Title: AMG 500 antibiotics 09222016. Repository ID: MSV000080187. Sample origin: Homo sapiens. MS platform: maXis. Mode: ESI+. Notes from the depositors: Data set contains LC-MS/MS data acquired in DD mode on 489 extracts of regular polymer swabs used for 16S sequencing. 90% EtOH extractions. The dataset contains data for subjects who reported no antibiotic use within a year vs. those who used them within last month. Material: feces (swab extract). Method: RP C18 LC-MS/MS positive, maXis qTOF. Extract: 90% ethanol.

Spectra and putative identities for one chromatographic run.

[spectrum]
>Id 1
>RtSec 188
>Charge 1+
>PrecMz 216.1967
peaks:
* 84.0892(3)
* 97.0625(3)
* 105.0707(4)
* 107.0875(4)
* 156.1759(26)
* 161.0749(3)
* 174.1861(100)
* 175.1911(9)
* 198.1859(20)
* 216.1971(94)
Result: Likely formula C12H25NO2 ([M+H]+, ion C12H26NO2+). Class: Carboxylic acids and derivatives. Estimated probability 0.98.
Peak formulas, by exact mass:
m/z 156.1759 C10H22N+ (loss of C2H4O2)
m/z 174.1861 C10H24NO+ (loss of C2H2O)
m/z 198.1859 C12H24NO+ (loss of H2O)
m/z 216.1971 precursor
Structure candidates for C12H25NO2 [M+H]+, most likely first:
CCCCCCCCN(CCO)C(C)=O (in silico): 0.20
something else: 0.80

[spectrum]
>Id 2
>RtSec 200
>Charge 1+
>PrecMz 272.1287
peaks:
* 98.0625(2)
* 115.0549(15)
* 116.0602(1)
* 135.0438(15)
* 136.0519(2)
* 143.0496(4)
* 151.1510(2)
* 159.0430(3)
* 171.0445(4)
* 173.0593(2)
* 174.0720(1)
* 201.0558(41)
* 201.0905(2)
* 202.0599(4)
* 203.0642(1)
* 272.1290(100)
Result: Formula C16H17NO3, ion [M+H]+. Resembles Piperyline (O=C(C=CC=Cc1ccc2c(c1)OCO2)N1CCCC1) but not peak for peak; possibly an isomer. Belongs to Organoheterocyclic compounds / Benzodioxoles.
Peak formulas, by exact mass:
m/z 115.0549 C9H7+
m/z 135.0438 C8H7O2+
m/z 143.0496 C10H7O+
m/z 171.0445 C11H7O2+
m/z 173.0593 C11H9O2+ (loss of C5H9NO)
m/z 201.0558 C12H9O3+ (loss of C4H9N)
m/z 272.1290 precursor

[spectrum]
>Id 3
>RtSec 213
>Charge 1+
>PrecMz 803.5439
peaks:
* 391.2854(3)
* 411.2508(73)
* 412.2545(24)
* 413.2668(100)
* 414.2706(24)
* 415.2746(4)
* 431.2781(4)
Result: Ion formula C48H76NaO8+; adduct and structure open. Class: Steroids and steroid derivatives. Estimated probability 1.00.
Peak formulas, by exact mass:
m/z 411.2508 C24H36NaO4+
m/z 413.2668 C24H38NaO4+

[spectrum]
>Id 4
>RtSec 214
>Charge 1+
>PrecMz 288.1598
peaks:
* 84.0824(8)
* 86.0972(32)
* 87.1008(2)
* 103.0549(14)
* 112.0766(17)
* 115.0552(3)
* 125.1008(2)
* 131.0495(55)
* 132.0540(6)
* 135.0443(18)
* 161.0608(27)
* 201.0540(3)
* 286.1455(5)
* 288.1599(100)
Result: Likely formula C17H21NO3 ([M+H]+, ion C17H22NO3+). Class: Benzodioxoles. Estimated probability 0.98.
Peak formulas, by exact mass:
m/z 86.0972 C5H12N+
m/z 103.0549 C8H7+
m/z 112.0766 C6H10NO+
m/z 115.0552 C9H7+
m/z 131.0495 C9H7O+
m/z 135.0443 C8H7O2+
m/z 161.0608 C10H9O2+
m/z 201.0540 C12H9O3+ (loss of C5H13N)
m/z 288.1599 precursor
Structure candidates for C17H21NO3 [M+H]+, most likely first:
5-(1,3-benzodioxol-5-yl)-1-piperidin-1-ylpent-4-en-1-one, O=C(CCC=Cc1ccc2c(c1)OCO2)N1CCCCC1 (in silico): 0.15
something else: 0.85

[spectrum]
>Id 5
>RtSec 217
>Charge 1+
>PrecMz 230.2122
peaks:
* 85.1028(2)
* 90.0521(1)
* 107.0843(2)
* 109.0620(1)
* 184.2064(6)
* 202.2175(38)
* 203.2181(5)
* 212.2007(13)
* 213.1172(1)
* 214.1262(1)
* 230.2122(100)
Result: Likely formula C13H27NO2 ([M+H]+, ion C13H28NO2+). Estimated probability 0.97.
Peak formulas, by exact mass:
m/z 184.2064 C12H26N+ (loss of CH2O2)
m/z 202.2175 C12H28NO+ (loss of CO)
m/z 212.2007 C13H26NO+ (loss of H2O)
m/z 230.2122 precursor

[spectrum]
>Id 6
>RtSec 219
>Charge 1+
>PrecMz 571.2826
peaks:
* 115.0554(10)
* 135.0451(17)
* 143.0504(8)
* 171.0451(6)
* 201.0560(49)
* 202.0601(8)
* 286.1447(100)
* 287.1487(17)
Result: Ion formula C34H39N2O6+; adduct and structure open. Class: Benzodioxoles. Estimated probability 1.00.
Peak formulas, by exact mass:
m/z 115.0554 C9H7+
m/z 135.0451 C8H7O2+
m/z 143.0504 C10H7O+
m/z 171.0451 C11H7O2+
m/z 201.0560 C12H9O3+
m/z 286.1447 C17H20NO3+

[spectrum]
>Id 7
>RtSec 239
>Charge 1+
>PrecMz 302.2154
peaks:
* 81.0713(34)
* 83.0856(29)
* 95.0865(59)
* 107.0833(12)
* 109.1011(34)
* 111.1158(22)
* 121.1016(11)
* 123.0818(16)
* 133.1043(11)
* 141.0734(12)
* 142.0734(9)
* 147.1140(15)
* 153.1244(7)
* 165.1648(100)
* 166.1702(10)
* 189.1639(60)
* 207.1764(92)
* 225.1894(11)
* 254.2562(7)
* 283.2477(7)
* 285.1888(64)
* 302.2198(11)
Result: Ion formula C16H32NO2S+; adduct and structure open. Estimated probability 0.97.
Peak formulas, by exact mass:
m/z 83.0856 C6H11+
m/z 95.0865 C7H11+
m/z 109.1011 C8H13+
m/z 121.1016 C9H13+
m/z 133.1043 C7H17S+
m/z 141.0734 C8H13S+
m/z 165.1648 C12H21+
m/z 189.1639 C14H21+
m/z 285.1888 C16H29O2S+ (loss of NH3)

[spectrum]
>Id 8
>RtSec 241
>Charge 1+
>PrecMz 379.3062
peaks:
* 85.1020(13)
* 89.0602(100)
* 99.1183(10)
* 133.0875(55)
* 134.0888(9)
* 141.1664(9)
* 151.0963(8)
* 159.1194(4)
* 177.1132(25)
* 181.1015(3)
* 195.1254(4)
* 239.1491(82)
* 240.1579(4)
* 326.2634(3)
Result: Likely formula C20H42O6 ([M+H]+, ion C20H43O6+). Class: Organooxygen compounds. Estimated probability 0.97.
Peak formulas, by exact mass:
m/z 85.1020 C6H13+
m/z 89.0602 C4H9O2+
m/z 151.0963 C6H15O4+
m/z 177.1132 C8H17O4+
m/z 239.1491 C10H23O6+
Structure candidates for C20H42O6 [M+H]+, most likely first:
2-[2-[2-[2-(2-decoxyethoxy)ethoxy]ethoxy]ethoxy]ethanol, CCCCCCCCCCOCCOCCOCCOCCOCCO: 0.43
CCCCCCCCC(C)OCCOCCOCCOCCOCCO: 0.17
CCCCCCC(C)CCOCCOCCOCCOCCOCCO: 0.04
something else: 0.36

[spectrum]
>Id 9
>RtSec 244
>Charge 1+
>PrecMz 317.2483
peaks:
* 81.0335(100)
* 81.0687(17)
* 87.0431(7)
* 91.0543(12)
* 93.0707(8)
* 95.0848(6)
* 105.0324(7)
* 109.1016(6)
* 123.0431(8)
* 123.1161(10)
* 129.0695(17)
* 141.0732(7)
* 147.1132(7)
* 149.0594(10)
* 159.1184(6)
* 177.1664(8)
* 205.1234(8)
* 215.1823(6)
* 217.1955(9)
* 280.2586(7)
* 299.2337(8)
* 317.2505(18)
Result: Ion formula C21H33O2+; adduct and structure open. Estimated probability 0.99.
Peak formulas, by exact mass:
m/z 81.0335 C5H5O+
m/z 91.0543 C7H7+
m/z 93.0707 C7H9+
m/z 95.0848 C7H11+
m/z 109.1016 C8H13+
m/z 129.0695 C10H9+
m/z 149.0594 C9H9O2+
m/z 205.1234 C13H17O2+
m/z 217.1955 C16H25+
Structure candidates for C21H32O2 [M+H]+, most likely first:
pregnenolone, CC(=O)C1CCC2C3CC=C4CC(O)CCC4(C)C3CCC12C: 0.10
CC1=CCCC2C(C)(CCCc3ccoc3)C(C)CC(O)C12C: 0.04
something else: 0.86

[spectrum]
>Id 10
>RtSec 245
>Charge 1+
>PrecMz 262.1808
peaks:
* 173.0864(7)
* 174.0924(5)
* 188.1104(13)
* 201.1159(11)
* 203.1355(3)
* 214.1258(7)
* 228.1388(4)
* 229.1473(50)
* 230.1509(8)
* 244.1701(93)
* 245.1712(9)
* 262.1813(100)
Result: Likely formula C16H23NO2 ([M+H]+, ion C16H24NO2+). Estimated probability 0.92.
Peak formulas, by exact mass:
m/z 174.0924 C11H12NO+ (loss of C5H12O)
m/z 201.1159 C13H15NO+•
m/z 229.1473 C15H19NO+•
m/z 244.1701 C16H22NO+ (loss of H2O)
m/z 262.1813 precursor

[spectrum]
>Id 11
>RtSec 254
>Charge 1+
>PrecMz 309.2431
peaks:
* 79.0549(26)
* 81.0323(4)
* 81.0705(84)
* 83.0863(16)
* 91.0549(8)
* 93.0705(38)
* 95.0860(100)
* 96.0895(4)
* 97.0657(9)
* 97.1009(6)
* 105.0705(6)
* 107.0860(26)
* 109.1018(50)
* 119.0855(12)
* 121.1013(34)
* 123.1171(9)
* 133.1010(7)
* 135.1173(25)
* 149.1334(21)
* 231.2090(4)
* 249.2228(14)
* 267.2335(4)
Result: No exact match. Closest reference: Avocadene 2-acetate, C=CCCCCCCCCCCCC(O)CC(CO)OC(C)=O ([M+H-H2O]+ 311.2581), shifted by -2.0157 (-H2). That gives C19H33O3+. The formula is firmer than the structure.
Peak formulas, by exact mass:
m/z 79.0549 C6H7+
m/z 81.0705 C6H9+
m/z 83.0863 C6H11+
m/z 91.0549 C7H7+
m/z 93.0705 C7H9+
m/z 95.0860 C7H11+
m/z 97.0657 C6H9O+
m/z 105.0705 C8H9+
m/z 107.0860 C8H11+
m/z 109.1018 C8H13+
m/z 119.0855 C9H11+
m/z 121.1013 C9H13+
m/z 123.1171 C9H15+
m/z 133.1010 C10H13+
m/z 135.1173 C10H15+
m/z 149.1334 C11H17+
m/z 249.2228 C17H29O+ (loss of C2H4O2)

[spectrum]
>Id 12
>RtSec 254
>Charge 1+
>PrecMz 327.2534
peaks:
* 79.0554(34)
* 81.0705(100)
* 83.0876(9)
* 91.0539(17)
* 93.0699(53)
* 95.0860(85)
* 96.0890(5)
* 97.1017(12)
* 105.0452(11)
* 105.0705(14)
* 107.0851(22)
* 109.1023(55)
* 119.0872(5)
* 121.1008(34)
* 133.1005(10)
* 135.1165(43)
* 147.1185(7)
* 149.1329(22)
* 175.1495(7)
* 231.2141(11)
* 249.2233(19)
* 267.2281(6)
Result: Likely formula C19H34O4 ([M+H]+, ion C19H35O4+). Class: Fatty Acyls. Estimated probability 0.82.
Peak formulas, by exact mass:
m/z 79.0554 C6H7+
m/z 81.0705 C6H9+
m/z 91.0539 C7H7+
m/z 93.0699 C7H9+
m/z 95.0860 C7H11+
m/z 97.1017 C7H13+
m/z 105.0705 C8H9+
m/z 107.0851 C8H11+
m/z 109.1023 C8H13+
m/z 121.1008 C9H13+
m/z 135.1165 C10H15+
m/z 149.1329 C11H17+
m/z 175.1495 C13H19+
m/z 249.2233 C17H29O+ (loss of C2H6O3)
Structure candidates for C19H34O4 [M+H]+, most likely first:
Avocadyne Acetate, C#CCCCCCCCCCCCC(O)CC(O)COC(C)=O: 0.30
1,2-dihydroxyheptadec-16-yn-4-yl acetate, C#CCCCCCCCCCCCC(CC(O)CO)OC(C)=O: 0.05
something else: 0.65

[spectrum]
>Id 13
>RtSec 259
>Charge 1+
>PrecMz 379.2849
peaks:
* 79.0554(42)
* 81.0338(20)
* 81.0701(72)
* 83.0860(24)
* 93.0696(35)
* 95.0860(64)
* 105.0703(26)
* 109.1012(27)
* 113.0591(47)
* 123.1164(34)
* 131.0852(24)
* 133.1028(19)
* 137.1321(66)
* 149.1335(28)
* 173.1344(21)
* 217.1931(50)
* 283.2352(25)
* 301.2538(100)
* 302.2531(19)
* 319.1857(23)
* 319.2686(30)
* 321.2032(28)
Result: Ion formula C23H39O4+; adduct and structure open. Estimated probability 0.97.
Peak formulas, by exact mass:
m/z 79.0554 C6H7+
m/z 81.0338 C5H5O+
m/z 81.0701 C6H9+
m/z 83.0860 C6H11+
m/z 93.0696 C7H9+
m/z 95.0860 C7H11+
m/z 105.0703 C8H9+
m/z 109.1012 C8H13+
m/z 113.0591 C6H9O2+
m/z 123.1164 C9H15+
m/z 131.0852 C10H11+
m/z 137.1321 C10H17+
m/z 149.1335 C11H17+
m/z 301.2538 C21H33O+ (loss of C2H6O3)

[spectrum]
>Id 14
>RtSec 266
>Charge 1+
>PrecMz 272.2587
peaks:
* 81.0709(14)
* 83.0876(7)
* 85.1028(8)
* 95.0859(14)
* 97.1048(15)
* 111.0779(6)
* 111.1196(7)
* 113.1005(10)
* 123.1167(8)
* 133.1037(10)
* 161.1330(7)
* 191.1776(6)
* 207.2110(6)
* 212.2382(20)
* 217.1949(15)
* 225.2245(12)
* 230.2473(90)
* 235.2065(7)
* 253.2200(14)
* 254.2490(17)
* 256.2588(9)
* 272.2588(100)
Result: Ion formula C16H34NO2+; adduct and structure open. Estimated probability 0.99.
Peak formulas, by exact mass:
m/z 81.0709 C6H9+
m/z 95.0859 C7H11+
m/z 123.1167 C9H15+
m/z 207.2110 C15H27+ (loss of CH7NO2)
m/z 212.2382 C14H30N+ (loss of C2H4O2)
m/z 230.2473 C14H32NO+ (loss of C2H2O)
m/z 254.2490 C16H32NO+ (loss of H2O)
m/z 272.2588 precursor

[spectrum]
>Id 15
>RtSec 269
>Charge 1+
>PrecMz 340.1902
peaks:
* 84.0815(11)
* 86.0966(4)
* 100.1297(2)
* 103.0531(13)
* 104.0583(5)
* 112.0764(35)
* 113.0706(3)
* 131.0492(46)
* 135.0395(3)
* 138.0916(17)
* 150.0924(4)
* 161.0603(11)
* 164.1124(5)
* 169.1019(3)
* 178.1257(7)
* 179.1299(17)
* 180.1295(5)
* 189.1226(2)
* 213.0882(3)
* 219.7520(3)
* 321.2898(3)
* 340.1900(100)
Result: Ion formula C21H26NO3+; adduct and structure open. Class: Benzodioxoles. Estimated probability 1.00.
Peak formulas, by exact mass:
m/z 84.0815 C5H10N+
m/z 86.0966 C5H12N+
m/z 112.0764 C6H10NO+
m/z 131.0492 C9H7O+
m/z 138.0916 C8H12NO+
m/z 150.0924 C9H12NO+
m/z 161.0603 C10H9O2+
m/z 169.1019 C13H13+
m/z 179.1299 C11H17NO+•
m/z 340.1900 precursor

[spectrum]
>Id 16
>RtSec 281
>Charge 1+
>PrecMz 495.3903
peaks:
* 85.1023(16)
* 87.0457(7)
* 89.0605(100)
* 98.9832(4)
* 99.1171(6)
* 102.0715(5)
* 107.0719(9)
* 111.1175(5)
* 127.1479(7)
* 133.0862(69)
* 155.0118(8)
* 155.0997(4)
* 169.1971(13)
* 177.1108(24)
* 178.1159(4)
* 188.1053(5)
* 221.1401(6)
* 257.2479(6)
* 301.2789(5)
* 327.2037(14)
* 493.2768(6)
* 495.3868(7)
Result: Likely formula C26H54O8 ([M+H]+, ion C26H55O8+). Class: Organooxygen compounds. Estimated probability 0.95.
Peak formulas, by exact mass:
m/z 85.1023 C6H13+
m/z 89.0605 C4H9O2+
m/z 99.1171 C7H15+
m/z 111.1175 C8H15+
m/z 127.1479 C9H19+
m/z 133.0862 C6H13O3+
m/z 221.1401 C10H21O5+
m/z 257.2479 C16H33O2+
m/z 327.2037 C14H31O8+
m/z 495.3868 precursor
Structure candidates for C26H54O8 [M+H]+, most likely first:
Dodecylheptaglycol, CCCCCCCCCCCCOCCOCCOCCOCCOCCOCCOCCO: 0.49
something else: 0.51

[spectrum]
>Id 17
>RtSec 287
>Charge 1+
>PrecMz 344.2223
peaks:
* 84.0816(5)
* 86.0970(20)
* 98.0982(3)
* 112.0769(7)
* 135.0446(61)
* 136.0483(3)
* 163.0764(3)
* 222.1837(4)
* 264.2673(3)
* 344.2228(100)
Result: Level 2: Piperolein B | C21H29NO3 | [M+H]+ | O=C(CCCCCCC=Cc1ccc2c(c1)OCO2)N1CCCCC1 A positional isomer or stereoisomer could give the same spectrum. Compound class: Benzodioxoles.
Peak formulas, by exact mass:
m/z 84.0816 C5H10N+ tetrahydropyridinium (piperidine type)
m/z 86.0970 C5H12N+
m/z 112.0769 C6H10NO+
m/z 135.0446 C8H7O2+
m/z 163.0764 C10H11O2+
m/z 344.2228 precursor

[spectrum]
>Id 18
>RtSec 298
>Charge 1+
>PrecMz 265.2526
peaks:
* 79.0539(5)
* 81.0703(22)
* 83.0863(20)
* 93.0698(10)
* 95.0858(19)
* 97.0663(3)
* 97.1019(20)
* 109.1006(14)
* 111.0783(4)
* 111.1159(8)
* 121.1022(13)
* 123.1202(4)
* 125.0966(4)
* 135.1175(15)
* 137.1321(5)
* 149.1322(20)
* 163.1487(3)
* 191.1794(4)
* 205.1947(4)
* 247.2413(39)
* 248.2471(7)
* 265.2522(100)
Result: Ion formula C18H33O+; adduct and structure open. Class: Fatty Acyls. Estimated probability 1.00.
Peak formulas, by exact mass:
m/z 79.0539 C6H7+
m/z 81.0703 C6H9+
m/z 83.0863 C6H11+
m/z 93.0698 C7H9+
m/z 95.0858 C7H11+
m/z 97.1019 C7H13+
m/z 109.1006 C8H13+
m/z 121.1022 C9H13+
m/z 125.0966 C8H13O+
m/z 135.1175 C10H15+
m/z 137.1321 C10H17+
m/z 149.1322 C11H17+
m/z 163.1487 C12H19+
m/z 191.1794 C14H23+ (loss of C4H10O)
m/z 205.1947 C15H25+ (loss of C3H8O)
m/z 247.2413 C18H31+ (loss of H2O)
m/z 265.2522 precursor

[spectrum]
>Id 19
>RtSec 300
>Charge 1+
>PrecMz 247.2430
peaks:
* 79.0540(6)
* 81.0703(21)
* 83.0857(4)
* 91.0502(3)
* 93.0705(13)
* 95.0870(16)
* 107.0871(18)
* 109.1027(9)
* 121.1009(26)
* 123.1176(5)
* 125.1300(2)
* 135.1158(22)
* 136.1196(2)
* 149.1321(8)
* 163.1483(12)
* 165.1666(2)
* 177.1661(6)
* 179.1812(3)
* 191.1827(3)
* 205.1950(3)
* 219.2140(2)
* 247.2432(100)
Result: Ion formula C18H31+; adduct and structure open. Estimated probability 1.00.
Peak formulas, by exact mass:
m/z 79.0540 C6H7+
m/z 81.0703 C6H9+
m/z 83.0857 C6H11+
m/z 93.0705 C7H9+
m/z 121.1009 C9H13+
m/z 123.1176 C9H15+
m/z 149.1321 C11H17+ (loss of C7H14)
m/z 163.1483 C12H19+ (loss of C6H12)
m/z 205.1950 C15H25+ (loss of C3H6)
m/z 247.2432 precursor

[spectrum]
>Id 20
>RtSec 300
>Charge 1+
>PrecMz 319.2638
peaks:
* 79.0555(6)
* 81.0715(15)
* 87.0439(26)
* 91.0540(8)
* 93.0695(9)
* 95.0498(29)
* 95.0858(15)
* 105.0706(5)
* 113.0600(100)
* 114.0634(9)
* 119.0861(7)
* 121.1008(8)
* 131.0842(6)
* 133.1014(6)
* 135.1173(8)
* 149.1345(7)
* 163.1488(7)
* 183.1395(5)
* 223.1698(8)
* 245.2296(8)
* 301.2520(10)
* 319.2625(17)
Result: Ion formula C21H35O2+; adduct and structure open. Estimated probability 1.00.
Peak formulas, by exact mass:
m/z 87.0439 C4H7O2+
m/z 91.0540 C7H7+
m/z 93.0695 C7H9+
m/z 95.0498 C6H7O+
m/z 95.0858 C7H11+
m/z 105.0706 C8H9+
m/z 113.0600 C6H9O2+
m/z 119.0861 C9H11+
m/z 121.1008 C9H13+
m/z 133.1014 C10H13+
m/z 135.1173 C10H15+
m/z 163.1488 C12H19+
m/z 183.1395 C11H19O2+
m/z 223.1698 C14H23O2+ (loss of C7H12)
m/z 301.2520 C21H33O+ (loss of H2O)
m/z 319.2625 precursor

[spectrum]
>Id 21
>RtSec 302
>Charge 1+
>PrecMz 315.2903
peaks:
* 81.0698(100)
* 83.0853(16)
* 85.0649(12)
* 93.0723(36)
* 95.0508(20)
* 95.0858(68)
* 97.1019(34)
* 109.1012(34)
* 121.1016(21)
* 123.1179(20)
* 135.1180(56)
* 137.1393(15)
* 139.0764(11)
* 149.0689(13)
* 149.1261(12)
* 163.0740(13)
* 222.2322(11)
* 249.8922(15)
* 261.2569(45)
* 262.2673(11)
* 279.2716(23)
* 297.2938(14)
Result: Ion formula C19H39O3+; adduct and structure open. Estimated probability 0.93.
Peak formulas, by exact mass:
m/z 81.0698 C6H9+
m/z 83.0853 C6H11+
m/z 85.0649 C5H9O+
m/z 95.0858 C7H11+
m/z 97.1019 C7H13+
m/z 109.1012 C8H13+
m/z 121.1016 C9H13+
m/z 123.1179 C9H15+
m/z 135.1180 C10H15+
m/z 261.2569 C19H33+ (loss of 3 H2O)

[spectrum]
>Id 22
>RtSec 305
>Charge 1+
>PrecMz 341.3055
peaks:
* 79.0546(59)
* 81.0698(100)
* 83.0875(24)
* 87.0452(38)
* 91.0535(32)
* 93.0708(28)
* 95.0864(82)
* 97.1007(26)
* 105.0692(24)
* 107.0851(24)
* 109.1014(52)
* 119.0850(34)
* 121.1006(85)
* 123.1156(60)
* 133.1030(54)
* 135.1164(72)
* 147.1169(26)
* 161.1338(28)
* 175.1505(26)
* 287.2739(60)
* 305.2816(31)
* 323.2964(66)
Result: Likely formula C21H40O3 ([M+H]+, ion C21H41O3+). Estimated probability 0.90.
Peak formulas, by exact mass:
m/z 79.0546 C6H7+
m/z 81.0698 C6H9+
m/z 87.0452 C4H7O2+
m/z 91.0535 C7H7+
m/z 93.0708 C7H9+
m/z 95.0864 C7H11+
m/z 97.1007 C7H13+
m/z 107.0851 C8H11+
m/z 109.1014 C8H13+
m/z 119.0850 C9H11+
m/z 121.1006 C9H13+
m/z 135.1164 C10H15+
m/z 147.1169 C11H15+
m/z 161.1338 C12H17+
m/z 287.2739 C21H35+ (loss of 3 H2O)
m/z 323.2964 C21H39O2+ (loss of H2O)

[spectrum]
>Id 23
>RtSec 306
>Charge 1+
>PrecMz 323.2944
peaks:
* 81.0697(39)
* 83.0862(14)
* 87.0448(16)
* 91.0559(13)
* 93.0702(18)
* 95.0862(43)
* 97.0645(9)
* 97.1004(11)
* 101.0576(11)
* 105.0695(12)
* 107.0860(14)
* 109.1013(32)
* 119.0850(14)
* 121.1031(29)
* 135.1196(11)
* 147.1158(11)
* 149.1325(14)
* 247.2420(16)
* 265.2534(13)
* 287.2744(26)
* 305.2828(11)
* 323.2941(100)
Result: Ion formula C21H39O2+; adduct and structure open. Estimated probability 1.00.
Peak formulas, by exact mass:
m/z 81.0697 C6H9+
m/z 83.0862 C6H11+
m/z 87.0448 C4H7O2+
m/z 93.0702 C7H9+
m/z 95.0862 C7H11+
m/z 97.0645 C6H9O+
m/z 105.0695 C8H9+
m/z 107.0860 C8H11+
m/z 109.1013 C8H13+
m/z 119.0850 C9H11+
m/z 149.1325 C11H17+
m/z 247.2420 C18H31+ (loss of C3H8O2)
m/z 265.2534 C18H33O+ (loss of C3H6O)
m/z 287.2744 C21H35+ (loss of 2 H2O)
m/z 323.2941 precursor

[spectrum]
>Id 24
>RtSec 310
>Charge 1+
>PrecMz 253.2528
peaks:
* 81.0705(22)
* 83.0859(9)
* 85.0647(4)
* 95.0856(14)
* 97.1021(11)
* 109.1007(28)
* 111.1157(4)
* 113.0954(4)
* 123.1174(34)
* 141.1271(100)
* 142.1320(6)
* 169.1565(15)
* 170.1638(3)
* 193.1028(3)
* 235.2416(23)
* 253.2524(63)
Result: Ion formula C17H33O+; adduct and structure open. Estimated probability 1.00.
Peak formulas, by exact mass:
m/z 81.0705 C6H9+
m/z 83.0859 C6H11+
m/z 95.0856 C7H11+
m/z 97.1021 C7H13+
m/z 109.1007 C8H13+
m/z 123.1174 C9H15+
m/z 141.1271 C9H17O+
m/z 235.2416 C17H31+ (loss of H2O)
m/z 253.2524 precursor

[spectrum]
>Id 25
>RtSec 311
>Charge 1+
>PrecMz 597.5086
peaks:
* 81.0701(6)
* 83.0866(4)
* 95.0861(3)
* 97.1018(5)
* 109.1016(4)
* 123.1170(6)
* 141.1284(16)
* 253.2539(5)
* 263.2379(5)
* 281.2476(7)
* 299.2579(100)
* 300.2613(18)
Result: Ion formula C36H69O6+; adduct and structure open. Class: Fatty Acyls. Estimated probability 1.00.
Peak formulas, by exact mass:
m/z 81.0701 C6H9+
m/z 97.1018 C7H13+
m/z 123.1170 C9H15+
m/z 141.1284 C9H17O+
m/z 253.2539 C17H33O+
m/z 263.2379 C18H31O+
m/z 281.2476 C18H33O2+
m/z 299.2579 C18H35O3+
